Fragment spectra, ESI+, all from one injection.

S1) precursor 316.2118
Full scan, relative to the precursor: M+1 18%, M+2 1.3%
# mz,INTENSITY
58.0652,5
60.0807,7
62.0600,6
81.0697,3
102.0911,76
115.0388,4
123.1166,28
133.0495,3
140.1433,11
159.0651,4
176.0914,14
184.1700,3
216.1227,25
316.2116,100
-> Composition C16H30NO5+; not identified further. Likely class: Fatty Acyls. Confidence 1.00. tR 42 s. Collision energy 30.
Fragment ions: 316.2116: C16H30NO5+ precursor | 216.1227: C10H18NO4+ | 176.0914: C7H14NO4+ | 159.0651: C7H11O4+ | 140.1433: C9H18N+ | 123.1166: C9H15+ | 115.0388: C5H7O3+ | 102.0911: C5H12NO+ | 62.0600: C2H8NO+ | 60.0807: C3H10N+ | 58.0652: C3H8N+

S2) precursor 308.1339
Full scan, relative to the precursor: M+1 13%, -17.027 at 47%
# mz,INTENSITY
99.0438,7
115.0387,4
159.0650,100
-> Ion C12H22NO8+, likely [M+NH4]+ of C12H18O8; structure open. Confidence 0.99. tR 48 s. Collision energy 30.
Fragment ions: 159.0650: C7H11O4+ | 99.0438: C5H7O2+
Candidates for C12H18O8 [M+NH4]+, with the chance of each: 2,3-diacetyloxypropyl 2-acetyloxypropanoate, CC(=O)OCC(COC(=O)C(C)OC(C)=O)OC(C)=O: 11% | 2-(3-acetyloxypropanoyloxy)ethyl 3-acetyloxypropanoate, CC(=O)OCCC(=O)OCCOC(=O)CCOC(C)=O: 8% | CC(=O)OCC(COC(C)=O)OC(=O)C(C)OC(C)=O (in silico): 3% | 5-(1,3-diacetyloxypropan-2-yloxy)-5-oxopentanoic acid, CC(=O)OCC(COC(C)=O)OC(=O)CCCC(=O)O: 3% | other: 75%

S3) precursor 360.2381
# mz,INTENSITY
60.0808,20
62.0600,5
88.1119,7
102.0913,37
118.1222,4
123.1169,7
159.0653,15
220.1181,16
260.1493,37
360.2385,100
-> Composition C18H34NO6+; not identified further. Confidence 0.98. tR 40 s. Collision energy 30.
Fragment ions: 360.2385: C18H34NO6+ precursor | 260.1493: C12H22NO5+ | 220.1181: C9H18NO5+ | 159.0653: C7H11O4+ | 123.1169: C9H15+ | 118.1222: C6H16NO+ | 102.0913: C5H12NO+ | 88.1119: C5H14N+ | 62.0600: C2H8NO+ | 60.0808: C3H10N+

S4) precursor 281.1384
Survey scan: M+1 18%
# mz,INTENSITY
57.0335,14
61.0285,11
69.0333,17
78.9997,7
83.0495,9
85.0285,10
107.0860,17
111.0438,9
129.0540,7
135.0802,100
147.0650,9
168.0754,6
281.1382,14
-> Composition C15H21O5+; not identified further. Confidence 1.00. tR 41 s. Collision energy 30.
Fragment ions: 281.1382: C15H21O5+ precursor | 147.0650: C6H11O4+ | 135.0802: C9H11O+ | 129.0540: C6H9O3+ | 111.0438: C6H7O2+ | 107.0860: C8H11+ | 85.0285: C4H5O2+ | 83.0495: C5H7O+ | 69.0333: C4H5O+ | 61.0285: C2H5O2+ | 57.0335: C3H5O+
Candidates for C15H22O6 [M+H-H2O]+, with the chance of each: Cc1ccc(C2OC(CO)C(O)C(C(O)CO)O2)cc1C: 27% | Cc1ccc(C2OCC(O)C(C(O)C(O)CO)O2)cc1C: 9% | Cc1ccc(C2OCC(O)C(C(O)C(O)CO)O2)c(C)c1: 7% | other: 57%

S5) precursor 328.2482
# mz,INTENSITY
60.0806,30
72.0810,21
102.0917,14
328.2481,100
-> Composition C18H34NO4+; not identified further. Confidence 0.95. tR 49 s. Collision energy 30.
Fragment ions: 328.2481: C18H34NO4+ precursor | 102.0917: C5H12NO+ | 72.0810: C4H10N+ | 60.0806: C3H10N+

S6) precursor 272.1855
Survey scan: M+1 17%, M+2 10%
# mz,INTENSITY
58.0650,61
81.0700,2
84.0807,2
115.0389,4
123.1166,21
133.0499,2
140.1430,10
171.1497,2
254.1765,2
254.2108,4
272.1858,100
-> Ion C14H26NO4+, likely [M+H]+ of C14H25NO4; structure open. Likely class: Fatty Acyls. Confidence 0.97. tR 48 s. Collision energy 30.
Fragment ions: 272.1858: C14H26NO4+ precursor | 140.1430: C9H18N+ | 123.1166: C9H15+ | 115.0389: C5H7O3+ | 58.0650: C3H8N+
Candidates for C14H25NO4 [M+H]+, with the chance of each: COC(=O)CCC(=O)OC1CC(C)(C)NC(C)(C)C1: 25% | CC1(C)CC(OC(=O)CCCC(=O)O)CC(C)(C)N1: 23% | CC(CC(=O)OC1CC(C)(C)NC(C)(C)C1)C(=O)O: 4% | other: 48%

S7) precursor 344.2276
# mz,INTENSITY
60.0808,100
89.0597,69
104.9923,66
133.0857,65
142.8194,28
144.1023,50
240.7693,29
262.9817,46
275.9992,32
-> Composition C14H34NO8+; not identified further. Confidence 0.94. tR 46 s. Collision energy 30.
Fragment ions: 133.0857: C6H13O3+ | 89.0597: C4H9O2+

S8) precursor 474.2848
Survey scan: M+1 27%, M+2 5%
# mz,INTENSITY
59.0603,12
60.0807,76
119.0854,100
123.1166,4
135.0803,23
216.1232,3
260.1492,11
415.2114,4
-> Best ion formula, uncertain: C27H40NO6+. Confidence 0.69. tR 48 s. Collision energy 30.
Fragment ions: 415.2114: C24H31O6+ (C3H9N lost) | 260.1492: C12H22NO5+ | 135.0803: C9H11O+ | 119.0854: C9H11+ | 60.0807: C3H10N+

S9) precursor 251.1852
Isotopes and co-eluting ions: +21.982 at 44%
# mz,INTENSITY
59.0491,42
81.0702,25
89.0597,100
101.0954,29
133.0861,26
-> Ion C12H27O5+, likely [M+H]+ of C12H26O5; structure open. Confidence 0.99. tR 41 s. Collision energy 30.
Fragment ions: 133.0861: C6H13O3+ | 101.0954: C6H13O+ | 89.0597: C4H9O2+ | 81.0702: C6H9+ | 59.0491: C3H7O+
Candidates for C12H26O5 [M+H]+, with the chance of each: Tetraethyleneglycol monobutyl ether, CCCCOCCOCCOCCOCCO: 6% | 2-[2-[2-(1-propoxypropan-2-yloxy)ethoxy]ethoxy]ethanol, CCCOCC(C)OCCOCCOCCO: 6% | CCCOCCCOCCOCCOCCO (in silico): 4% | other: 84%

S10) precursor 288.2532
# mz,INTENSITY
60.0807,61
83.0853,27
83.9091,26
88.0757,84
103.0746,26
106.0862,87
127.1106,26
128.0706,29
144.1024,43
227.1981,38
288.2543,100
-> [M+H]+ of C16H33NO3: Lauryl diethanolamide, CCCCCCCCCCCC(=O)N(CCO)CCO, or an isomer much like it. Likely class: Fatty Acyls. Confidence 0.96. tR 49 s. Collision energy 30.
Fragment ions: 288.2543: C16H34NO3+ precursor | 144.1024: C7H14NO2+ | 128.0706: C6H10NO2+ | 127.1106: C8H15O+ | 106.0862: C4H12NO2+ | 103.0746: C5H11O2+ | 88.0757: C4H10NO+ | 83.0853: C6H11+ | 60.0807: C3H10N+
Candidates for C16H33NO3 [M+H]+, with the chance of each: Lauryl diethanolamide, CCCCCCCCCCCC(=O)N(CCO)CCO: 96% | other: 4%

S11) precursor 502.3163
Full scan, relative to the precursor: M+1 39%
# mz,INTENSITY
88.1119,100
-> Formula only (level 4): ion C29H44NO6+; adduct uncertain. tR 48 s. Collision energy 30.

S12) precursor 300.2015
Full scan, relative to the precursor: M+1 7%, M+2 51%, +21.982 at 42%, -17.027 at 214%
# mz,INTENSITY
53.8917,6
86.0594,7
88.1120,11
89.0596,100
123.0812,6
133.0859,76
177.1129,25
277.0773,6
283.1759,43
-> Best structure, with high confidence: Hexaethylene glycol, OCCOCCOCCOCCOCCOCCO (C12H26O7, [M+NH4]+). Likely class: Organooxygen compounds. Confidence 0.93. tR 40 s. Collision energy 30.
Fragment ions: 133.0859: C6H13O3+ | 123.0812: C8H11O+ | 89.0596: C4H9O2+
Candidates for C12H26O7 [M+NH4]+, with the chance of each: Hexaethylene glycol, OCCOCCOCCOCCOCCOCCO: 93% | other: 7%

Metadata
Organism: Caenorhabditis elegans
Acquired on: Thermo Orbitrap ID-X Tribrid
Time: day 1 adult
Material: whole worms (day 1 adults)
Medium: NGM plates with OP50, 51 mM NaCl
Method: positive mode lipidomics, C18
Genotype: osm-8(dr170) mutant
Sample: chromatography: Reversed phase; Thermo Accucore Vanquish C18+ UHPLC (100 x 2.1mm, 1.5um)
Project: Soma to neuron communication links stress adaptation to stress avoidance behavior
